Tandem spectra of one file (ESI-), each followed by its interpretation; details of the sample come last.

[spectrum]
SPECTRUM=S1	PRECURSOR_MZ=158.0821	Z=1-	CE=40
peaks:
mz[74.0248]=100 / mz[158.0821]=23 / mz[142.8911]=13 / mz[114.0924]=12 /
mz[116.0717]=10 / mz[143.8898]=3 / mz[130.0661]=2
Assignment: C7H12NO3-; most likely C7H13NO3 as [M-H]-. No structure assigned. Likely class: Carboxylic acids and derivatives. RT = 2.6 min.
Annotated peaks: m/z 74.0248 C2H4NO2- loss of C5H8O; m/z 114.0924 C6H12NO- loss of CO2; m/z 116.0717 C5H10NO2- loss of C2H2O; m/z 158.0821 precursor
Chance of each structure for C7H13NO3 [M-H]-: 8% Isovalerylglycine, CC(C)CC(=O)NCC(=O)O; 7% Gly-C5:0, CCCCC(=O)NCC(=O)O; 5% 2-methylbutyrylglycine, CCC(C)C(=O)NCC(=O)O; 80% something else

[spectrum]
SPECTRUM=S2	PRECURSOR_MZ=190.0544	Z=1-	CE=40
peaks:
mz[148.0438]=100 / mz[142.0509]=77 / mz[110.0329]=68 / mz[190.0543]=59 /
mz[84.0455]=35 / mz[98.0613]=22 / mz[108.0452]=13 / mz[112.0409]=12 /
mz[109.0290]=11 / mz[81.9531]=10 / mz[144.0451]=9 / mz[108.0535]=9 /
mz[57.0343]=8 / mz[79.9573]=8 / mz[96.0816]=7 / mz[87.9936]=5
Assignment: Composition C7H12NO3S-; not identified further. Likely class: Carboxylic acids and derivatives. RT = 2.6 min.
Annotated peaks: m/z 57.0343 C3H5O-; m/z 84.0455 C4H6NO-; m/z 96.0816 C6H10N- loss of CH2O3S; m/z 98.0613 C5H8NO- loss of C2H4O2S; m/z 108.0452 C6H6NO- loss of CH6O2S; m/z 109.0290 C6H5O2- loss of CH7NOS; m/z 112.0409 C5H6NO2- loss of C2H6OS; m/z 142.0509 C6H8NO3- loss of CH4S; m/z 148.0438 C5H10NO2S- loss of C2H2O; m/z 190.0543 precursor

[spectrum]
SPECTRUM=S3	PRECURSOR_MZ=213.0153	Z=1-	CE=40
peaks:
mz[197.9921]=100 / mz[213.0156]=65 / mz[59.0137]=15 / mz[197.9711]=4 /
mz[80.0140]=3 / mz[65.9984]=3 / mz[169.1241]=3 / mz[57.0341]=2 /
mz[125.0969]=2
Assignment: C7H5N2O6-; most likely C7H6N2O6 as [M-H]-. No structure assigned. RT = 2.6 min

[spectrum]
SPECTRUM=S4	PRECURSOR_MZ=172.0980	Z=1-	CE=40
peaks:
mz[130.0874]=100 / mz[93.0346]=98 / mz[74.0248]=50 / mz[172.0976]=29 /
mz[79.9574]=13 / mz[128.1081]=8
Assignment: C8H14NO3-; most likely C8H15NO3 as [M-H]-. No structure assigned. Likely class: Carboxylic acids and derivatives. RT = 2.6 min.
Annotated peaks: m/z 74.0248 C2H4NO2- loss of C6H10O; m/z 93.0346 C6H5O- loss of C2H9NO2; m/z 128.1081 C7H14NO- loss of CO2; m/z 130.0874 C6H12NO2- loss of C2H2O; m/z 172.0976 precursor
Chance of each structure for C8H15NO3 [M-H]-: 38% N-acetyl-l-leucine, CC(=O)NC(CC(C)C)C(=O)O; 9% N-acetyl-d-norleucine, CCCCC(NC(C)=O)C(=O)O; 8% N-Acetyl-allo-isoleucine, CCC(C)C(NC(C)=O)C(=O)O; 45% something else

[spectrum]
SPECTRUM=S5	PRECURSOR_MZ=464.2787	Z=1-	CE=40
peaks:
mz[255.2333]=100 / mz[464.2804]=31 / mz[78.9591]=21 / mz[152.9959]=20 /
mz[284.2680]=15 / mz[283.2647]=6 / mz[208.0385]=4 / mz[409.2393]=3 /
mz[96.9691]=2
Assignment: C22H43NO7P-; most likely C22H44NO7P as [M-H]-. No structure assigned. Likely class: Glycerophospholipids. RT = 2.7 min.
Annotated peaks: m/z 78.9591 O3P-; m/z 152.9959 C3H6O5P-; m/z 255.2333 C16H31O2-; m/z 283.2647 C18H35O2-; m/z 464.2804 precursor

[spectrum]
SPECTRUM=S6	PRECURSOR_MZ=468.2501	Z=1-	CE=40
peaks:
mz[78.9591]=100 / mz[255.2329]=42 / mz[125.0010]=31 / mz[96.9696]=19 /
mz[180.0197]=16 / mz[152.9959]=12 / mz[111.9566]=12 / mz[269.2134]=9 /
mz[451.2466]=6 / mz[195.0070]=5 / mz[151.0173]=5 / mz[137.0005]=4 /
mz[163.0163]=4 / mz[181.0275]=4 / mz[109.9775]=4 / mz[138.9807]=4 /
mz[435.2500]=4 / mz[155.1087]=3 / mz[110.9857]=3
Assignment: Not annotated. RT = 2.7 min

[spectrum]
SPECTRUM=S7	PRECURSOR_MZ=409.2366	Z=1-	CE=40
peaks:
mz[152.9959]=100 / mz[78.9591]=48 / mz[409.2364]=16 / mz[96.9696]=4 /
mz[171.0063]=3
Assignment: Composition C19H38O7P-; not identified further. Likely class: Glycerophospholipids. RT = 2.7 min.
Annotated peaks: m/z 78.9591 O3P-; m/z 96.9696 H2O4P-; m/z 152.9959 C3H6O5P-; m/z 409.2364 precursor

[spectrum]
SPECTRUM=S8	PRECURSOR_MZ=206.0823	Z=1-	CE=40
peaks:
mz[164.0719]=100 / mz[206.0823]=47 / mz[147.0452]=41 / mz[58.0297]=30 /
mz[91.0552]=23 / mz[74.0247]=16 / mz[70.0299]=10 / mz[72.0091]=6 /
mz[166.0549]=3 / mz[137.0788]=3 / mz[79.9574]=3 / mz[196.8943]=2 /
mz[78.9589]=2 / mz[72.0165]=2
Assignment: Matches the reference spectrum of N-acetylphenylalanine. Formula C11H13NO3, ion [M-H]-, structure CC(=O)NC(Cc1ccccc1)C(=O)O. RT = 2.7 min.
Annotated peaks: m/z 58.0297 C2H4NO-; m/z 70.0299 C3H4NO-; m/z 72.0091 C2H2NO2-; m/z 91.0552 C7H7-; m/z 147.0452 C9H7O2- loss of C2H5NO; m/z 164.0719 C9H10NO2- loss of C2H2O; m/z 206.0823 precursor

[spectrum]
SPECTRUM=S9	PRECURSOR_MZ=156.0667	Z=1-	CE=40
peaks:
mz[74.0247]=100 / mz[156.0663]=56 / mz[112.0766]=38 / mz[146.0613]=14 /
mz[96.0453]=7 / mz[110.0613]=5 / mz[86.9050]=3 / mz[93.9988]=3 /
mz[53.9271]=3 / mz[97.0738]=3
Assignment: Composition C7H10NO3-; not identified further. Likely class: Carboxylic acids and derivatives. RT = 2.7 min.
Annotated peaks: m/z 74.0247 C2H4NO2- loss of C5H6O; m/z 96.0453 C5H6NO- loss of C2H4O2; m/z 110.0613 C6H8NO- loss of CH2O2; m/z 112.0766 C6H10NO- loss of CO2; m/z 156.0663 precursor

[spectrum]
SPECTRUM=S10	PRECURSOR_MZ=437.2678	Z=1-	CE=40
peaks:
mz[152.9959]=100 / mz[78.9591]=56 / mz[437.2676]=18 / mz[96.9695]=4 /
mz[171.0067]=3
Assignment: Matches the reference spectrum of LPA 18:0: C21H43O7P, ion [M-H]-. The spectrum gives chain length, not branching or attachment site. Class: lysophosphatidic acid. RT = 2.7 min.
Annotated peaks: m/z 78.9591 O3P-; m/z 96.9695 H2O4P-; m/z 152.9959 C3H6O5P-; m/z 171.0067 C3H8O6P-; m/z 437.2676 precursor

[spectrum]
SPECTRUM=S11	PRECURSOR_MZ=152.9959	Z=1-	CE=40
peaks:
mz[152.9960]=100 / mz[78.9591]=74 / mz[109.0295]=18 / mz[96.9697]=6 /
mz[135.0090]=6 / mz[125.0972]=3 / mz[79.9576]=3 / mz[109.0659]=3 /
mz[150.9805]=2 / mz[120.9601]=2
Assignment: Composition C3H6O5P-; not identified further. May be an in-source fragment. RT = 2.8 min.
Annotated peaks: m/z 78.9591 O3P- loss of C3H6O2; m/z 96.9697 H2O4P- loss of C3H4O; m/z 152.9960 precursor

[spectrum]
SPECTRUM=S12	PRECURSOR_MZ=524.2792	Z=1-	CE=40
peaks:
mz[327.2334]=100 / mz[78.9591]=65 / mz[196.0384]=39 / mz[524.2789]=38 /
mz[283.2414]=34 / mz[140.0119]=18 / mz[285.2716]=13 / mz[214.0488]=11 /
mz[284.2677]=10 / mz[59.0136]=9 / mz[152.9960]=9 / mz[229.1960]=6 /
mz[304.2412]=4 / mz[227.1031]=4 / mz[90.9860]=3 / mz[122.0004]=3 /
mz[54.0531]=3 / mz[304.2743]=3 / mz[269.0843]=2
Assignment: [M-H]- of LPE 22:6, C27H44NO7P (rule-based lipid annotation). Double-bond position and branching are not determined. RT = 2.8 min.
Annotated peaks: m/z 59.0136 C2H3O2-; m/z 78.9591 O3P-; m/z 140.0119 C2H7NO4P-; m/z 152.9960 C3H6O5P-; m/z 196.0384 C5H11NO5P-; m/z 214.0488 C5H13NO6P-; m/z 229.1960 C17H25-; m/z 327.2334 C22H31O2-; m/z 524.2789 precursor

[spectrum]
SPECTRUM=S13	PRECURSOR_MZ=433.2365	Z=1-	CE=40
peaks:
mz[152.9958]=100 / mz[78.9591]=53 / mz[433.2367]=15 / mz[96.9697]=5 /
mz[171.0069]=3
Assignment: Composition C21H38O7P-; not identified further. Likely class: Glycerophospholipids. RT = 2.8 min.
Annotated peaks: m/z 78.9591 O3P-; m/z 96.9697 H2O4P-; m/z 152.9958 C3H6O5P-; m/z 433.2367 precursor

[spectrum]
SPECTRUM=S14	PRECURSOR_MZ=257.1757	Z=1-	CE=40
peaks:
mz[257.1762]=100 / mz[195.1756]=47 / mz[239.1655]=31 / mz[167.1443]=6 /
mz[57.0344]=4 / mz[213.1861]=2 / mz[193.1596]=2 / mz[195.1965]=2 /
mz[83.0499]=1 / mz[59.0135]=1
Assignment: Composition C14H25O4-; not identified further. Likely class: Fatty Acyls. RT = 2.8 min.
Annotated peaks: m/z 57.0344 C3H5O-; m/z 167.1443 C11H19O- loss of C3H6O3; m/z 195.1756 C13H23O- loss of CH2O3; m/z 213.1861 C13H25O2- loss of CO2; m/z 239.1655 C14H23O3- loss of H2O; m/z 257.1762 precursor

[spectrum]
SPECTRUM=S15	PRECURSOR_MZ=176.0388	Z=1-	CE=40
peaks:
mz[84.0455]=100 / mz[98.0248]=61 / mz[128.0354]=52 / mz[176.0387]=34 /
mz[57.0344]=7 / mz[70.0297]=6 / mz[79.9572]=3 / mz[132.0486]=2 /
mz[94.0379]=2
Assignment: Level 2: N-formyl-l-methionine | C6H11NO3S | [M-H]- | CSCCC(N=CO)C(=O)O Stereochemistry is not determined. Belongs to Organic acids and derivatives / Carboxylic acids and derivatives. RT = 2.8 min.
Annotated peaks: m/z 57.0344 C3H5O-; m/z 70.0297 C3H4NO-; m/z 84.0455 C4H6NO- loss of C2H4O2S; m/z 98.0248 C4H4NO2- loss of C2H6OS; m/z 128.0354 C5H6NO3- loss of CH4S; m/z 132.0486 C5H10NOS- loss of CO2; m/z 176.0387 precursor

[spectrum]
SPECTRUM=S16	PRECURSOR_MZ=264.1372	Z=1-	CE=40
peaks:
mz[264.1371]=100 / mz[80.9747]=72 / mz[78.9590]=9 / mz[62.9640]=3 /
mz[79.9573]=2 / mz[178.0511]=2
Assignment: C11H23NO4P-; most likely C11H24NO4P as [M-H]-. No structure assigned. RT = 2.8 min.
Annotated peaks: m/z 78.9590 O3P-; m/z 80.9747 H2O3P-; m/z 264.1371 precursor
Chance of each structure for C11H24NO4P [M-H]-: 14% CCCCCCCCCCNC(=O)P(=O)(O)O (in silico); 86% something else

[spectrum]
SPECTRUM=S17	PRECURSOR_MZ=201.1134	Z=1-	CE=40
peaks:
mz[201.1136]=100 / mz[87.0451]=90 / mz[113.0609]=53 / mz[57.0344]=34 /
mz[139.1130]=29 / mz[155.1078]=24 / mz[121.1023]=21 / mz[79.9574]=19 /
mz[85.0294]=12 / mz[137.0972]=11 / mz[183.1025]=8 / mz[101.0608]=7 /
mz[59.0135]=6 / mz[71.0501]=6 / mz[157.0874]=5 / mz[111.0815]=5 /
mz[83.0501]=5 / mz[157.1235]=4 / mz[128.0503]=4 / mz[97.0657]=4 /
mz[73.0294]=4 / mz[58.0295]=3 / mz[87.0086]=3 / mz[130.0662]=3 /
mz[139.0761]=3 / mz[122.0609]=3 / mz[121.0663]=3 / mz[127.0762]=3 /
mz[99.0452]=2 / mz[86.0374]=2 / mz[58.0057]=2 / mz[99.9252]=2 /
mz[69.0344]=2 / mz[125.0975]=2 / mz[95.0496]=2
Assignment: Composition C10H17O4-; not identified further. Likely class: Fatty Acyls. RT = 2.8 min.
Annotated peaks: m/z 57.0344 C3H5O-; m/z 59.0135 C2H3O2-; m/z 71.0501 C4H7O-; m/z 83.0501 C5H7O-; m/z 85.0294 C4H5O2-; m/z 87.0451 C4H7O2-; m/z 101.0608 C5H9O2-; m/z 111.0815 C7H11O- loss of C3H6O3; m/z 113.0609 C6H9O2- loss of C4H8O2; m/z 121.1023 C9H13- loss of CH4O4; m/z 137.0972 C9H13O- loss of CH2O2 + H2O; m/z 139.1130 C9H15O- loss of CH2O3; m/z 155.1078 C9H15O2- loss of CH2O2; m/z 157.0874 C8H13O3- loss of C2H4O; m/z 157.1235 C9H17O2- loss of CO2; m/z 183.1025 C10H15O3- loss of H2O; m/z 201.1136 precursor

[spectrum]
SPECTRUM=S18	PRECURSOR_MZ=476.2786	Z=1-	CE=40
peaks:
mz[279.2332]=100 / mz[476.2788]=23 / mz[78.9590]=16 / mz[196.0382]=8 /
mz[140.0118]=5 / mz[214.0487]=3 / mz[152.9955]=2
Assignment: Fragments are those of a lysophosphatidylethanolamine. Mass fits LPE 18:2, C23H44NO7P, as [M-H]-. Double-bond position and branching are not determined. RT = 2.8 min.
Annotated peaks: m/z 78.9590 O3P-; m/z 140.0118 C2H7NO4P-; m/z 196.0382 C5H11NO5P-; m/z 279.2332 C18H31O2-; m/z 476.2788 precursor

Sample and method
Mass spectrometer: Thermo Q Exactive HF-X Orbitrap
Study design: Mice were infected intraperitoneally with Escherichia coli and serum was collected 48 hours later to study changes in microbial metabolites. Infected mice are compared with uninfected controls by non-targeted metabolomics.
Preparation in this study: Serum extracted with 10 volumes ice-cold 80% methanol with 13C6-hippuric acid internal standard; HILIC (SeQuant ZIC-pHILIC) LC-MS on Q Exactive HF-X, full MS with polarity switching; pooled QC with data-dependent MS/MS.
Method: negative ion data-dependent MS/MS
Run type: pooled QC
Run details: chromatography: HILIC; SeQuant ZIC- pHILIC (150 x 2.1mm,5um); material: Blood (serum)
Study: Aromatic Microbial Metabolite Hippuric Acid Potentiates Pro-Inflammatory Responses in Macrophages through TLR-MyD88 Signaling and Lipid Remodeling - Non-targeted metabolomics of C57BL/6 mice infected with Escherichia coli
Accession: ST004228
